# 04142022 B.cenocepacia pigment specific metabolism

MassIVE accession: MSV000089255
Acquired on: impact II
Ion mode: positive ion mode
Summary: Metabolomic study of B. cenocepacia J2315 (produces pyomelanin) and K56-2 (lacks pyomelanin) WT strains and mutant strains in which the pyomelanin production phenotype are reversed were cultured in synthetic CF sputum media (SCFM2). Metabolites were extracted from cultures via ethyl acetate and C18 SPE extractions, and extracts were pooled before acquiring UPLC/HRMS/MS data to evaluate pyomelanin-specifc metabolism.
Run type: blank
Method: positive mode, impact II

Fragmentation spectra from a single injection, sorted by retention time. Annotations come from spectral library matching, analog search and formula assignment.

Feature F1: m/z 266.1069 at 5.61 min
108.042/0.056 | 121.051/0.902 [C5H5N4+ (loss of C6H11NOS)] | 135.030/0.069 [C5H3N4O+ (loss of C6H13NS)] | 135.054/0.103 [C7H7N2O+ (loss of C4H9N3S)] | 137.045/0.063 [C5H5N4O+ (loss of C6H11NS)] | 151.007/0.085 [C5H3N4S+ (loss of C6H13NO)] | 152.056/0.200 [C5H6N5O+ (loss of C6H10S)] | 167.043/0.077 | 180.034/0.510 [C6H6N5S+ (loss of C5H10O)] | 181.037/0.049 | 183.021/0.278 [C5H5N5OS+•] | 192.035/0.049 | 198.044/0.469 [C6H8N5OS+ (loss of C5H8)] | 210.045/0.116 | 248.096/0.334 [C11H14N5S+ (loss of H2O)] | 250.096/0.094 | 251.083/0.088 | 266.107/1.000 [C11H16N5OS+ (precursor)]
Assignment: C11H16N5OS+; most likely C11H15N5OS as [M+H]+. No structure assigned. Class: Imidazopyrimidines.
Possible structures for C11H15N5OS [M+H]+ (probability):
CC(C)=CCNc1nc(S(C)=O)nc2nc[nH]c12 (in silico) (0.21)
other (0.79)

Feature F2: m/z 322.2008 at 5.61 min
70.065/0.070 [C4H8N+] | 81.070/0.047 [C6H9+] | 95.050/0.045 [C6H7O+] | 95.086/0.039 [C7H11+] | 109.100/0.085 [C8H13+] | 121.028/0.040 [C7H5O2+] | 137.059/0.045 [C8H9O2+ (loss of C10H19NO2)] | 138.055/0.063 [C7H8NO2+ (loss of C11H20O2)] | 154.086/0.066 [C8H12NO2+ (loss of C10H16O2)] | 193.123/0.049 [C12H17O2+ (loss of C6H11NO2)] | 304.191/0.144 [C18H26NO3+ (loss of H2O)] | 320.187/0.053 | 322.201/1.000 [C18H28NO4+ (precursor)]
Assignment: The ion is C18H28NO4+.

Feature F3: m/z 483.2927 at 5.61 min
200.107/0.080 | 251.125/0.207 [C12H20NaO4+] | 253.141/1.000 [C12H22NaO4+] | 254.144/0.115 | 255.156/0.052 [C12H24NaO4+]
Assignment: The ion is C24H44NaO8+.

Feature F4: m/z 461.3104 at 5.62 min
81.070/0.048 [C6H9+] | 93.070/0.061 [C7H9+] | 95.085/0.064 [C7H11+] | 135.117/0.158 [C10H15+] | 139.076/0.044 [C8H11O2+] | 149.132/0.058 [C11H17+] | 161.132/0.084 [C12H17+] | 177.127/0.144 [C12H17O+] | 179.142/0.123 [C12H19O+] | 195.137/0.236 [C12H19O2+] | 196.142/0.040 | 197.153/0.135 [C12H21O2+] | 211.132/0.063 [C12H19O3+] | 213.148/1.000 [C12H21O3+] | 214.153/0.131 | 215.164/0.111 [C12H23O3+] | 231.159/0.174 [C12H23O4+] | 233.173/0.043
Assignment: The ion is C24H45O8+.

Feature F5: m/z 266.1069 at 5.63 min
69.069/0.076 [C5H9+ (loss of C6H7N5OS)] | 108.043/0.055 | 121.051/0.993 [C5H5N4+ (loss of C6H11NOS)] | 122.053/0.062 | 135.031/0.058 [C5H3N4O+ (loss of C6H13NS)] | 135.053/0.156 [C5H5N5+•] | 151.007/0.098 [C5H3N4S+ (loss of C6H13NO)] | 152.057/0.164 [C5H6N5O+ (loss of C6H10S)] | 167.043/0.099 | 180.034/0.458 [C6H6N5S+ (loss of C5H10O)] | 181.037/0.053 | 183.021/0.361 [C5H5N5OS+•] | 195.021/0.067 | 198.044/0.387 [C6H8N5OS+ (loss of C5H8)] | 210.045/0.130 [C7H8N5OS+ (loss of C4H8)] | 248.097/0.296 [C11H14N5S+ (loss of H2O)] | 251.085/0.068 | 266.107/1.000 [C11H16N5OS+ (precursor)]
Assignment: C11H16N5OS+; most likely C11H15N5OS as [M+H]+. No structure assigned. Class: Imidazopyrimidines.
Possible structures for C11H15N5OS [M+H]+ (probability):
CC(C)=CCNc1nc(S(C)=O)nc2nc[nH]c12 (in silico) (0.21)
other (0.79)

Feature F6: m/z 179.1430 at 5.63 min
77.039/0.064 [C6H5+ (loss of C6H14O)] | 79.054/0.213 [C6H7+ (loss of C6H12O)] | 81.070/0.169 [C6H9+ (loss of C6H10O)] | 91.054/0.316 [C7H7+ (loss of C5H12O)] | 93.069/0.256 [C7H9+ (loss of C5H10O)] | 95.085/0.256 [C7H11+ (loss of C5H8O)] | 105.070/0.216 [C8H9+ (loss of C4H10O)] | 107.085/0.084 [C8H11+ (loss of C4H8O)] | 119.085/0.291 [C9H11+ (loss of C3H8O)] | 121.051/0.084 | 121.101/0.091 [C9H13+ (loss of C3H6O)] | 123.080/0.052 [C8H11O+ (loss of C4H8)] | 133.101/0.151 [C10H13+ (loss of C2H6O)] | 135.117/0.169 [C10H15+ (loss of C2H4O)] | 161.132/0.542 [C12H17+ (loss of H2O)] | 162.135/0.084 | 177.129/0.086 | 179.143/1.000 [C12H19O+ (precursor)]
Assignment: The ion is C12H19O+.
Possible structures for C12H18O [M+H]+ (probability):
2-(cyclohexen-1-yl)cyclohexan-1-one, O=C1CCCCC1C1=CCCCC1 (0.11)
other (0.89)

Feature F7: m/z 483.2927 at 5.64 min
200.107/0.044 | 251.125/0.175 [C12H20NaO4+] | 252.128/0.050 | 253.141/1.000 [C12H22NaO4+] | 254.145/0.118 | 255.156/0.043 [C12H24NaO4+]
Assignment: The ion is C24H44NaO8+.

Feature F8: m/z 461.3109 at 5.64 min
93.070/0.058 [C7H9+] | 95.085/0.048 [C7H11+] | 97.101/0.065 [C7H13+] | 111.043/0.043 [C6H7O2+] | 121.065/0.050 [C8H9O+] | 133.101/0.057 [C10H13+] | 135.081/0.043 [C9H11O+] | 135.117/0.216 [C10H15+] | 149.132/0.043 [C11H17+] | 161.133/0.058 [C12H17+] | 177.127/0.153 [C12H17O+] | 179.143/0.107 [C12H19O+] | 195.138/0.307 [C12H19O2+] | 197.154/0.106 [C12H21O2+] | 213.149/1.000 [C12H21O3+] | 214.152/0.121 | 215.163/0.070 | 231.158/0.185 [C12H23O4+]
Assignment: The ion is C24H45O8+.

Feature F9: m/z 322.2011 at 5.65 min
70.065/0.075 [C4H8N+] | 81.070/0.051 [C6H9+] | 95.049/0.031 [C6H7O+] | 105.070/0.054 [C8H9+] | 107.086/0.038 [C8H11+] | 109.101/0.053 [C8H13+] | 121.028/0.037 [C7H5O2+] | 138.055/0.074 [C7H8NO2+ (loss of C11H20O2)] | 154.086/0.070 [C8H12NO2+ (loss of C10H16O2)] | 193.123/0.060 [C12H17O2+ (loss of C6H11NO2)] | 287.164/0.054 [C18H23O3+ (loss of H2O + NH3)] | 304.191/0.116 [C18H26NO3+ (loss of H2O)] | 322.201/1.000 [C18H28NO4+ (precursor)]
Assignment: The ion is C18H28NO4+.

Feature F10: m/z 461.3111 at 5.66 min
81.070/0.051 [C6H9+] | 86.096/0.042 | 93.070/0.065 [C7H9+] | 95.085/0.056 [C7H11+] | 97.100/0.055 [C7H13+] | 111.043/0.052 | 133.101/0.048 [C10H13+] | 135.117/0.185 [C10H15+] | 159.116/0.056 [C12H15+] | 161.132/0.047 [C12H17+] | 177.127/0.139 [C12H17O+] | 179.143/0.106 [C12H19O+] | 195.138/0.283 [C12H19O2+] | 197.153/0.084 [C12H21O2+] | 213.149/1.000 [C12H21O3+] | 214.152/0.123 | 215.163/0.055 [C12H23O3+] | 231.159/0.190 [C12H23O4+]
Assignment: The ion is C24H45O8+.

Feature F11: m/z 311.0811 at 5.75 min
92.049/0.252 [C6H6N+] | 108.044/0.397 [C6H6NO+] | 113.034/0.127 | 120.081/0.065 | 154.061/0.070 [C6H8N3O2+ (loss of C6H7NO2S)] | 156.011/0.216 [C6H6NO2S+ (loss of C6H9N3O2)] | 156.076/0.563 [C6H10N3O2+ (loss of C6H5NO2S)] | 157.079/0.067 | 173.059/0.064 | 209.077/0.040 | 245.103/0.051 [C12H13N4O2+ (loss of H2O2S)] | 311.080/1.000 [C12H15N4O4S+ (precursor)]
Assignment: Formula C12H14N4O4S, ion [M+H]+. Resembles Sulfadimethoxine (COc1cc(NS(=O)(=O)c2ccc(N)cc2)nc(OC)n1) but not peak for peak; possibly an isomer. Ambiguous: Sulfadoxine (COc1ncnc(NS(=O)(=O)c2ccc(N)cc2)c1OC) fits too. Belongs to Benzenoids / Benzene and substituted derivatives.

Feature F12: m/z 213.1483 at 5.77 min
79.054/0.453 [C6H7+ (loss of C6H14O3)] | 81.069/0.346 [C6H9+ (loss of C6H12O3)] | 83.049/0.218 [C5H7O+ (loss of C7H14O2)] | 91.054/0.395 [C7H7+ (loss of C5H14O3)] | 93.070/1.000 [C7H9+ (loss of C5H12O3)] | 95.085/0.410 [C7H11+ (loss of C5H10O3)] | 97.101/0.412 [C7H13+ (loss of C5H8O3)] | 101.023/0.325 [C4H5O3+ (loss of C8H16)] | 107.086/0.431 [C8H11+ (loss of C4H10O3)] | 111.044/0.630 [C6H7O2+ (loss of C6H14O)] | 121.065/0.216 | 135.080/0.257 [C9H11O+ (loss of C3H10O2)] | 135.117/0.933 [C10H15+ (loss of C2H6O3)] | 149.132/0.234 [C11H17+ (loss of CH2O2 + H2O)] | 177.127/0.691 [C12H17O+ (loss of 2 H2O)] | 195.138/0.906 [C12H19O2+ (loss of H2O)] | 211.133/0.250 | 213.149/0.256 [C12H21O3+ (precursor)]
Assignment: The ion is C12H21O3+.

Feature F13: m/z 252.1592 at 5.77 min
70.065/0.053 [C4H8N+ (loss of C10H14O3)] | 93.033/0.030 [C6H5O+ (loss of C8H17NO2)] | 95.049/0.058 [C6H7O+ (loss of C8H15NO2)] | 99.080/0.025 [C6H11O+ (loss of C8H11NO2)] | 109.065/0.073 [C7H9O+ (loss of C7H13NO2)] | 112.075/0.028 [C6H10NO+ (loss of C8H12O2)] | 121.028/0.100 [C7H5O2+ (loss of C7H17NO)] | 138.055/0.043 [C7H8NO2+ (loss of C7H14O)] | 141.091/0.217 [C8H13O2+ (loss of C6H9NO)] | 154.086/0.174 [C8H12NO2+ (loss of C6H10O)] | 195.102/0.051 [C11H15O3+ (loss of C3H7N)] | 207.138/0.218 [C13H19O2+ (loss of CH3NO)] | 208.142/0.037 | 223.133/0.025 [C13H19O3+ (loss of CH3N)] | 234.148/0.031 [C14H20NO2+ (loss of H2O)] | 235.133/0.480 [C14H19O3+ (loss of NH3)] | 236.137/0.068 | 252.159/1.000 [C14H22NO3+ (precursor)]
Assignment: The ion is C14H22NO3+. Class: Pyrans.

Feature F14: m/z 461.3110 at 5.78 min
97.101/0.051 [C7H13+] | 111.043/0.063 [C6H7O2+] | 121.066/0.049 [C8H9O+] | 135.117/0.187 [C10H15+] | 177.127/0.128 [C12H17O+] | 188.165/0.063 | 195.138/0.258 [C12H19O2+] | 196.141/0.044 | 211.133/0.085 [C12H19O3+] | 213.148/1.000 [C12H21O3+] | 214.152/0.115 | 231.160/0.145 | 232.060/0.045 | 288.089/0.090
Assignment: The ion is C24H45O8+.

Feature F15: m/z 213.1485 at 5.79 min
79.054/0.488 [C6H7+ (loss of C6H14O3)] | 81.070/0.329 [C6H9+ (loss of C6H12O3)] | 91.054/0.469 [C7H7+ (loss of C5H14O3)] | 93.070/0.928 [C7H9+ (loss of C5H12O3)] | 95.086/0.536 [C7H11+ (loss of C5H10O3)] | 97.101/0.409 [C7H13+ (loss of C5H8O3)] | 101.023/0.339 [C4H5O3+ (loss of C8H16)] | 107.085/0.361 [C8H11+ (loss of C4H10O3)] | 111.044/0.673 [C6H7O2+ (loss of C6H14O)] | 121.065/0.293 | 133.101/0.253 [C10H13+ (loss of C2H8O3)] | 135.117/1.000 [C10H15+ (loss of C2H6O3)] | 149.132/0.249 [C11H17+ (loss of CH2O2 + H2O)] | 177.127/0.716 [C12H17O+ (loss of 2 H2O)] | 183.139/0.283 | 195.138/0.860 [C12H19O2+ (loss of H2O)] | 211.133/0.340 | 213.148/0.290 [C12H21O3+ (precursor)]
Assignment: The ion is C12H21O3+.

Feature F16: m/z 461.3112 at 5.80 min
86.097/0.054 | 93.070/0.090 [C7H9+] | 101.023/0.040 [C4H5O3+] | 111.043/0.078 [C6H7O2+] | 133.100/0.049 | 135.082/0.048 | 135.117/0.246 [C10H15+] | 142.159/0.067 | 149.132/0.065 [C11H17+] | 177.128/0.115 [C12H17O+] | 188.164/0.073 | 195.138/0.254 [C12H19O2+] | 211.133/0.098 [C12H19O3+] | 213.148/1.000 [C12H21O3+] | 214.152/0.122 | 231.160/0.210
Assignment: The ion is C24H45O8+.

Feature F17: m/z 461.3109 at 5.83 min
93.070/0.050 [C7H9+] | 97.101/0.063 [C7H13+] | 101.023/0.041 [C4H5O3+] | 111.044/0.057 [C6H7O2+] | 135.116/0.158 [C10H15+] | 149.134/0.041 | 177.127/0.138 [C12H17O+] | 183.138/0.056 [C11H19O2+] | 195.138/0.221 [C12H19O2+] | 211.133/0.179 [C12H19O3+] | 213.148/1.000 [C12H21O3+] | 214.151/0.147 | 231.159/0.186 [C12H23O4+]
Assignment: The ion is C24H45O8+.

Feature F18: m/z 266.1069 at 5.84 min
69.070/0.063 [C5H9+ (loss of C6H7N5OS)] | 108.043/0.067 [C6H6NO+ (loss of C5H10N4S)] | 121.050/1.000 [C5H5N4+ (loss of C6H11NOS)] | 122.054/0.071 | 134.046/0.063 [C5H4N5+ (loss of C6H12OS)] | 135.054/0.168 [C5H5N5+•] | 151.007/0.110 [C5H3N4S+ (loss of C6H13NO)] | 151.049/0.066 | 152.057/0.170 [C5H6N5O+ (loss of C6H10S)] | 167.043/0.100 | 180.034/0.429 [C6H6N5S+ (loss of C5H10O)] | 183.021/0.285 [C5H5N5OS+•] | 195.021/0.060 | 198.044/0.347 [C6H8N5OS+ (loss of C5H8)] | 210.045/0.125 [C7H8N5OS+ (loss of C4H8)] | 248.097/0.256 [C11H14N5S+ (loss of H2O)] | 251.084/0.079 | 266.107/0.819 [C11H16N5OS+ (precursor)]
Assignment: The ion is C11H16N5OS+. Class: Imidazopyrimidines.

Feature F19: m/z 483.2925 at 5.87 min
251.125/0.407 [C12H20NaO4+] | 252.128/0.080 | 253.141/1.000 [C12H22NaO4+] | 254.145/0.145
Assignment: The ion is C24H44NaO8+.

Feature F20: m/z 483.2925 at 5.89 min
251.125/0.147 [C12H20NaO4+] | 253.141/1.000 [C12H22NaO4+] | 254.145/0.143
Assignment: The ion is C24H44NaO8+.

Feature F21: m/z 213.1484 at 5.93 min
79.054/0.481 [C6H7+ (loss of C6H14O3)] | 81.070/0.307 [C6H9+ (loss of C6H12O3)] | 83.049/0.244 [C5H7O+ (loss of C7H14O2)] | 91.054/0.382 [C7H7+ (loss of C5H14O3)] | 93.070/0.948 [C7H9+ (loss of C5H12O3)] | 95.085/0.299 [C7H11+ (loss of C5H10O3)] | 97.101/0.385 [C7H13+ (loss of C5H8O3)] | 101.023/0.335 [C4H5O3+ (loss of C8H16)] | 107.085/0.329 [C8H11+ (loss of C4H10O3)] | 111.044/0.531 [C6H7O2+ (loss of C6H14O)] | 121.065/0.231 | 135.080/0.206 [C9H11O+ (loss of C3H10O2)] | 135.117/1.000 [C10H15+ (loss of C2H6O3)] | 149.132/0.209 [C11H17+ (loss of CH2O2 + H2O)] | 159.117/0.215 [C12H15+ (loss of 3 H2O)] | 177.127/0.804 [C12H17O+ (loss of 2 H2O)] | 195.138/0.970 [C12H19O2+ (loss of H2O)] | 213.148/0.301 [C12H21O3+ (precursor)]
Assignment: The ion is C12H21O3+.

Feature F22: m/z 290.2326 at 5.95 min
74.060/0.179 [C3H8NO+] | 92.070/0.406 [C3H10NO2+ (loss of C12H22O2)] | 93.072/0.051 | 254.211/0.320 [C15H28NO2+ (loss of 2 H2O)] | 255.214/0.066 | 272.222/1.000 [C15H30NO3+ (loss of H2O)] | 273.226/0.147
Assignment: C15H32NO4+; most likely C15H31NO4 as [M+H]+. No structure assigned.

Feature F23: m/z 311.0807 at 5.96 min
92.049/0.226 [C6H6N+] | 108.044/0.378 [C6H6NO+] | 109.047/0.031 | 120.081/0.040 | 141.053/0.025 | 154.062/0.055 [C6H8N3O2+ (loss of C6H7NO2S)] | 155.068/0.038 | 156.011/0.158 [C6H6NO2S+ (loss of C6H9N3O2)] | 156.077/0.554 [C6H10N3O2+ (loss of C6H5NO2S)] | 157.081/0.042 | 173.058/0.068 [C9H7N3O+•] | 218.024/0.044 | 245.104/0.056 | 311.081/1.000 [C12H15N4O4S+ (precursor)]
Assignment: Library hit: Sulfadimethoxine; C12H14N4O4S; [M+H]+; c1(OC)cc(NS(=O)(=O)c2ccc(N)cc2)nc(OC)n1. Alternative with the same formula: Sulfadoxine (COc1ncnc(NS(=O)(=O)c2ccc(N)cc2)c1OC). (Benzenoids / Benzene and substituted derivatives)

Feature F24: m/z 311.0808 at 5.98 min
81.070/0.022 | 92.049/0.196 [C6H6N+] | 93.056/0.028 | 108.044/0.388 [C6H6NO+] | 120.081/0.025 | 127.050/0.030 [C5H7N2O2+ (loss of C7H8N2O2S)] | 154.063/0.061 [C8H10O3+•] | 155.068/0.042 | 156.012/0.189 [C6H6NO2S+ (loss of C6H9N3O2)] | 156.076/0.527 [C6H10N3O2+ (loss of C6H5NO2S)] | 157.078/0.035 | 173.058/0.055 [C9H7N3O+•] | 218.022/0.036 [C6H8N3O4S+ (loss of C6H7N)] | 230.080/0.025 | 245.105/0.043 | 311.081/1.000 [C12H15N4O4S+ (precursor)]
Assignment: [M+H]+ of Sulfadimethoxine (C12H14N4O4S); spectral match. COc1cc(NS(=O)(=O)c2ccc(N)cc2)nc(OC)n1 The isomer Sulfadoxine (COc1ncnc(NS(=O)(=O)c2ccc(N)cc2)c1OC) fits about as well. Belongs to Benzenoids > Benzene and substituted derivatives.

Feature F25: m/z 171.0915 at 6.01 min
91.055/0.068 [C7H7+ (loss of C4H4N2)] | 93.044/0.130 [C5H5N2+ (loss of C6H6)] | 103.054/0.049 [C8H7+ (loss of C3H4N2)] | 115.054/0.198 [C9H7+ (loss of C2H4N2)] | 144.081/0.088 [C10H10N+ (loss of HCN)] | 169.082/0.188 | 171.092/1.000 [C11H11N2+ (precursor)]
Assignment: C11H11N2+; most likely C11H10N2 as [M+H]+. No structure assigned.

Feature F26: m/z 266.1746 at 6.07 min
81.069/0.072 [C6H9+ (loss of C9H15NO3)] | 84.081/0.148 [C5H10N+ (loss of C10H14O3)] | 91.054/0.055 [C7H7+ (loss of C8H17NO3)] | 109.064/0.045 [C7H9O+ (loss of C8H15NO2)] | 126.091/0.138 [C7H12NO+ (loss of C8H12O2)] | 141.091/0.214 [C8H13O2+ (loss of C7H11NO)] | 152.070/0.205 [C8H10NO2+ (loss of C7H14O)] | 168.102/0.057 [C9H14NO2+ (loss of C6H10O)] | 195.102/0.298 [C11H15O3+ (loss of C4H9N)] | 221.154/0.075 [C14H21O2+ (loss of CH3NO)] | 248.165/0.189 [C15H22NO2+ (loss of H2O)] | 266.175/1.000 [C15H24NO3+ (precursor)]
Assignment: The ion is C15H24NO3+.

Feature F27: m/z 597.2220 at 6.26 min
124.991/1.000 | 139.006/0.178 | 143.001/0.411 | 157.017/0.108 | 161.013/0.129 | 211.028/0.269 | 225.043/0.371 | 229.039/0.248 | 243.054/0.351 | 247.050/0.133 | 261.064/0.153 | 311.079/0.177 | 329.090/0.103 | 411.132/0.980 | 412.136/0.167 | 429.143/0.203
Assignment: Unknown.

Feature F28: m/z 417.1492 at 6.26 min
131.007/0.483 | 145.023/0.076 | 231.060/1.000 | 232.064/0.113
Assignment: No confident match or formula.

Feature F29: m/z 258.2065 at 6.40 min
79.054/0.192 [C6H7+ (loss of C8H21NO3)] | 81.069/0.305 [C6H9+ (loss of C8H19NO3)] | 93.070/0.203 [C7H9+ (loss of C7H19NO3)] | 95.085/0.295 [C7H11+ (loss of C7H17NO3)] | 97.065/0.176 [C6H9O+ (loss of C8H19NO2)] | 107.085/0.142 [C8H11+ (loss of C6H17NO3)] | 121.101/0.268 [C9H13+ (loss of C5H15NO3)] | 161.132/0.138 [C12H17+ (loss of C2H11NO3)] | 163.148/0.505 [C12H19+ (loss of C2H9NO3)] | 181.158/0.299 [C12H21O+ (loss of C2H7NO2)] | 193.159/0.162 [C13H21O+ (loss of CH7NO2)] | 205.159/0.138 [C14H21O+ (loss of 2 H2O + NH3)] | 221.154/0.306 | 222.184/0.109 [C14H24NO+ (loss of 2 H2O)] | 223.169/0.127 [C14H23O2+ (loss of H2O + NH3)] | 239.164/0.241 | 240.196/1.000 [C14H26NO2+ (loss of H2O)] | 241.199/0.183
Assignment: The ion is C14H28NO3+.
